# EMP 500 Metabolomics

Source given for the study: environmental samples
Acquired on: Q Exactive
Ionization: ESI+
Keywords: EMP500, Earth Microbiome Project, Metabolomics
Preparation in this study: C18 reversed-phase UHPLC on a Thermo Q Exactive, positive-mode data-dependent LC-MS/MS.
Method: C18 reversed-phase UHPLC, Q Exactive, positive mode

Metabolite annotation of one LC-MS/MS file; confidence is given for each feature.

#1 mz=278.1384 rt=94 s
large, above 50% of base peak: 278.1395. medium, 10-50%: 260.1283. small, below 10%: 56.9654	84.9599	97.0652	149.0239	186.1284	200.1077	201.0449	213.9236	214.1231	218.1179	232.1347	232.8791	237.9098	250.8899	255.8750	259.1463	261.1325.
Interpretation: The ion is C15H20NO4+.
Assigned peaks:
  m/z 97.0652 C6H9O+
  m/z 149.0239 C8H5O3+
  m/z 186.1284 C13H16N+
  m/z 200.1077 C13H14NO+
  m/z 214.1231 C14H16NO+
  m/z 218.1179 C13H16NO2+
  m/z 232.1347 C14H18NO2+
  m/z 260.1283 C15H18NO3+
  m/z 278.1395 C15H20NO4+ (precursor)

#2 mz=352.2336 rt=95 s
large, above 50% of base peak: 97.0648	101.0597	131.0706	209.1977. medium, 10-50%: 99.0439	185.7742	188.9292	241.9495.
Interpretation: Likely formula C16H30O7 ([M+NH4]+, ion C16H34NO7+).
Structure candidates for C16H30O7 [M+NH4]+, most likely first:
  C=CCOCC1COCCOCCOCCOCCOCCO1 0.12
  something else 0.88
Assigned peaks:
  m/z 97.0648 C6H9O+
  m/z 99.0439 C5H7O2+
  m/z 101.0597 C5H9O2+
  m/z 131.0706 C6H11O3+

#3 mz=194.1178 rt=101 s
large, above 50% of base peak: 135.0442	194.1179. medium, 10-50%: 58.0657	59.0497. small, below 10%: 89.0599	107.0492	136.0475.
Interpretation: Likely formula C11H16NO2 ([M]+, ion C11H16NO2+).
Structure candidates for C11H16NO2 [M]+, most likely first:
  (4-carboxyphenyl)methyl-trimethylazanium, C[N+](C)(C)Cc1ccc(C(=O)O)cc1 0.57
  (3-carboxyphenyl)methyl-trimethylazanium, C[N+](C)(C)Cc1cccc(C(=O)O)c1 0.06
  something else 0.37
Assigned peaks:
  m/z 58.0657 C3H8N+
  m/z 59.0497 C3H7O+
  m/z 107.0492 C7H7O+
  m/z 135.0442 C8H7O2+
  m/z 194.1179 C11H16NO2+ (precursor)

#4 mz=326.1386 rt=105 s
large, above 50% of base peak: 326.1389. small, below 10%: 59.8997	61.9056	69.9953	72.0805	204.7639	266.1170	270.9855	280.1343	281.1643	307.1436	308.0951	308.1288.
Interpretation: The ion is C19H20NO4+.
Assigned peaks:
  m/z 72.0805 C4H10N+
  m/z 266.1170 C17H16NO2+
  m/z 280.1343 C18H18NO2+
  m/z 308.1288 C19H18NO3+
  m/z 326.1389 C19H20NO4+ (precursor)

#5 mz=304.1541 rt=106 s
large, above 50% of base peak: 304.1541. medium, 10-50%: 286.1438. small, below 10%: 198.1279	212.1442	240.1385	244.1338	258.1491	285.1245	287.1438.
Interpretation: Likely formula C17H21NO4 ([M+H]+, ion C17H22NO4+).
Structure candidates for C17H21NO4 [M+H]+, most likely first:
  CN1CCC23C4=C5CCC(O)=C4OC2C(=O)CCC3(O)C1C5 0.12
  something else 0.88
Assigned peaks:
  m/z 198.1279 C14H16N+
  m/z 212.1442 C15H18N+
  m/z 240.1385 C16H18NO+
  m/z 244.1338 C15H18NO2+
  m/z 258.1491 C16H20NO2+
  m/z 286.1438 C17H20NO3+
  m/z 304.1541 C17H22NO4+ (precursor)

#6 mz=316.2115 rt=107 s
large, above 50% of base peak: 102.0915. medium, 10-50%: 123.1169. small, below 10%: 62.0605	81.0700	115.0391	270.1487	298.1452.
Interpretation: Likely formula C16H29NO5 ([M+H]+, ion C16H30NO5+). Likely class: Fatty Acyls.
Structure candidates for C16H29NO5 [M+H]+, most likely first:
  COC(=O)CCC(=O)OCCN1C(C)(C)CC(O)CC1(C)C 0.11
  CC1(C)CC(OC(=O)CCCC(=O)O)CC(C)(C)N1CCO (in silico) 0.03
  COC(=O)CCC(=O)OC1CC(C)(C)N(CCO)C(C)(C)C1 (in silico) 0.03
  something else 0.83
Assigned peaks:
  m/z 62.0605 C2H8NO+
  m/z 81.0700 C6H9+
  m/z 102.0915 C5H12NO+
  m/z 115.0391 C5H7O3+
  m/z 123.1169 C9H15+

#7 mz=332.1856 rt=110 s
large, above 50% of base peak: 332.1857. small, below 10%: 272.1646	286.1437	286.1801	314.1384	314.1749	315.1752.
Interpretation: The ion is C19H26NO4+.
Assigned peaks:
  m/z 272.1646 C17H22NO2+
  m/z 286.1437 C17H20NO3+
  m/z 286.1801 C18H24NO2+
  m/z 314.1749 C19H24NO3+
  m/z 332.1857 C19H26NO4+ (precursor)

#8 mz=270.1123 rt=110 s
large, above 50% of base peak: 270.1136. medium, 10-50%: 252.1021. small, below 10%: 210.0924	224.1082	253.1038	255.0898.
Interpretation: The ion is C16H16NO3+.
Assigned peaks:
  m/z 210.0924 C14H12NO+
  m/z 224.1082 C15H14NO+
  m/z 252.1021 C16H14NO2+
  m/z 270.1136 C16H16NO3+ (precursor)

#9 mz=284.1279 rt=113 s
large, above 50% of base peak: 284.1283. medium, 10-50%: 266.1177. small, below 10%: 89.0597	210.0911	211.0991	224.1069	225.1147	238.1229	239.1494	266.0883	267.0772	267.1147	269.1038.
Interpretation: Likely formula C17H17NO3 ([M+H]+, ion C17H18NO3+).
Assigned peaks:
  m/z 210.0911 C14H12NO+
  m/z 224.1069 C15H14NO+
  m/z 225.1147 C15H15NO+•
  m/z 238.1229 C16H16NO+
  m/z 266.1177 C17H16NO2+
  m/z 284.1283 C17H18NO3+ (precursor)

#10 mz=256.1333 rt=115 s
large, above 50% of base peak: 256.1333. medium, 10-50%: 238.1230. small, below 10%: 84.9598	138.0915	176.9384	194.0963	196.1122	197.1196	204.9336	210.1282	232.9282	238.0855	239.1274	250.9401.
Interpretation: The ion is C16H18NO2+.
Assigned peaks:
  m/z 138.0915 C8H12NO+
  m/z 194.0963 C14H12N+
  m/z 196.1122 C14H14N+
  m/z 210.1282 C15H16N+
  m/z 238.1230 C16H16NO+
  m/z 256.1333 C16H18NO2+ (precursor)

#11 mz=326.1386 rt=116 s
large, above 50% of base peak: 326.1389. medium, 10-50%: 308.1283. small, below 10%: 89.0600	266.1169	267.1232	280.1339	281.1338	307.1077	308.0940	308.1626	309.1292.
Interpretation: The ion is C19H20NO4+.
Structure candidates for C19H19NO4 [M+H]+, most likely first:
  CC=C1COC(O)C2(C)c3c([nH]cc(-c4ccccc4)c3=O)OC12 0.11
  Cc1ccc2nc3c4c(ccc3c(C)c2c1)C(O)C(O)C(O)C4O 0.04
  CC(=CCO)C1Oc2ncc(-c3ccccc3)c(O)c2C1(C)C=O 0.04
  something else 0.81
Assigned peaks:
  m/z 266.1169 C17H16NO2+
  m/z 280.1339 C18H18NO2+
  m/z 308.1283 C19H18NO3+
  m/z 326.1389 C19H20NO4+ (precursor)

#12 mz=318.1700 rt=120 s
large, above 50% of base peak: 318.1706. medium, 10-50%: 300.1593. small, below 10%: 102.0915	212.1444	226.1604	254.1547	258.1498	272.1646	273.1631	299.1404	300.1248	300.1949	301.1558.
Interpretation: The ion is C18H24NO4+.
Assigned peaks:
  m/z 102.0915 C5H12NO+
  m/z 212.1444 C15H18N+
  m/z 226.1604 C16H20N+
  m/z 254.1547 C17H20NO+
  m/z 258.1498 C16H20NO2+
  m/z 272.1646 C17H22NO2+
  m/z 300.1593 C18H22NO3+
  m/z 318.1706 C18H24NO4+ (precursor)

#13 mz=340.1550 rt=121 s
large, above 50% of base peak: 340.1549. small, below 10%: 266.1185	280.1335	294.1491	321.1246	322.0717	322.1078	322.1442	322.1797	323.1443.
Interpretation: The ion is C20H22NO4+.
Assigned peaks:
  m/z 266.1185 C17H16NO2+
  m/z 280.1335 C18H18NO2+
  m/z 294.1491 C19H20NO2+
  m/z 322.1442 C20H20NO3+
  m/z 340.1549 C20H22NO4+ (precursor)

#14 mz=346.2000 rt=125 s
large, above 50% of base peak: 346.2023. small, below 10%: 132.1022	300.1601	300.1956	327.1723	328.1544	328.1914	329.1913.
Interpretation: The ion is C20H28NO4+.
Assigned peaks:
  m/z 132.1022 C6H14NO2+
  m/z 300.1601 C18H22NO3+
  m/z 300.1956 C19H26NO2+
  m/z 328.1914 C20H26NO3+
  m/z 346.2023 C20H28NO4+ (precursor)

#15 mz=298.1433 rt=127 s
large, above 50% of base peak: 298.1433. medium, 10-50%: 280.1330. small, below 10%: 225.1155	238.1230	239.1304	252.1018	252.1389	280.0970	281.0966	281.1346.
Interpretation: The ion is C18H20NO3+.
Structure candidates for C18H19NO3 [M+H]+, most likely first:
  Spindomycin A, CC1C(O)C(=O)C2=C(CCC2)C12C(=O)N(C)c1ccccc12 0.13
  Cc1ccc2c3c1OC1C(=O)C=CC4(O)C(C2)N(C)CCC314 0.07
  something else 0.80
Assigned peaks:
  m/z 225.1155 C15H15NO+•
  m/z 238.1230 C16H16NO+
  m/z 252.1018 C16H14NO2+
  m/z 252.1389 C17H18NO+
  m/z 280.1330 C18H18NO2+
  m/z 298.1433 C18H20NO3+ (precursor)

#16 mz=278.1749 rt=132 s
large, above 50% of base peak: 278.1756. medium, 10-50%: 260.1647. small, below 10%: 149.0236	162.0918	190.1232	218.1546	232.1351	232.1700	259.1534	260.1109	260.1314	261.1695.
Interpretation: Likely formula C16H23NO3 ([M+H]+, ion C16H24NO3+).
Structure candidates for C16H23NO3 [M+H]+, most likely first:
  CC1CC2CC34C(=O)CCCN3CCCC2(O)C(=O)C14 0.06
  Lycojapodine A, CC1CC2CC(=O)OC3(C1)N1CCCC(=O)C23CCC1 0.05
  CC1CC2CC(=O)C3CCCN4C(=O)CCC23C4(O)C1 0.05
  something else 0.84
Assigned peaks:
  m/z 149.0236 C8H5O3+
  m/z 162.0918 C10H12NO+
  m/z 190.1232 C12H16NO+
  m/z 218.1546 C14H20NO+
  m/z 232.1700 C15H22NO+
  m/z 260.1647 C16H22NO2+
  m/z 278.1756 C16H24NO3+ (precursor)

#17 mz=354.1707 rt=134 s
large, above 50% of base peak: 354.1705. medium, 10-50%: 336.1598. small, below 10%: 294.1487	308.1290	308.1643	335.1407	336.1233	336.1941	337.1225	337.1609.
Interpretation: The ion is C21H24NO4+.
Assigned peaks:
  m/z 294.1487 C19H20NO2+
  m/z 308.1290 C19H18NO3+
  m/z 308.1643 C20H22NO2+
  m/z 336.1598 C21H22NO3+
  m/z 354.1705 C21H24NO4+ (precursor)

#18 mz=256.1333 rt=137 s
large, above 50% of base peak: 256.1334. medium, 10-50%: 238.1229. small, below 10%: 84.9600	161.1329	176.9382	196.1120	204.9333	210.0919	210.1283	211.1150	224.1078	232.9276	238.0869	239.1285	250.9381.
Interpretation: The ion is C16H18NO2+.
Assigned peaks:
  m/z 196.1120 C14H14N+
  m/z 210.0919 C14H12NO+
  m/z 210.1283 C15H16N+
  m/z 224.1078 C15H14NO+
  m/z 238.1229 C16H16NO+
  m/z 256.1334 C16H18NO2+ (precursor)
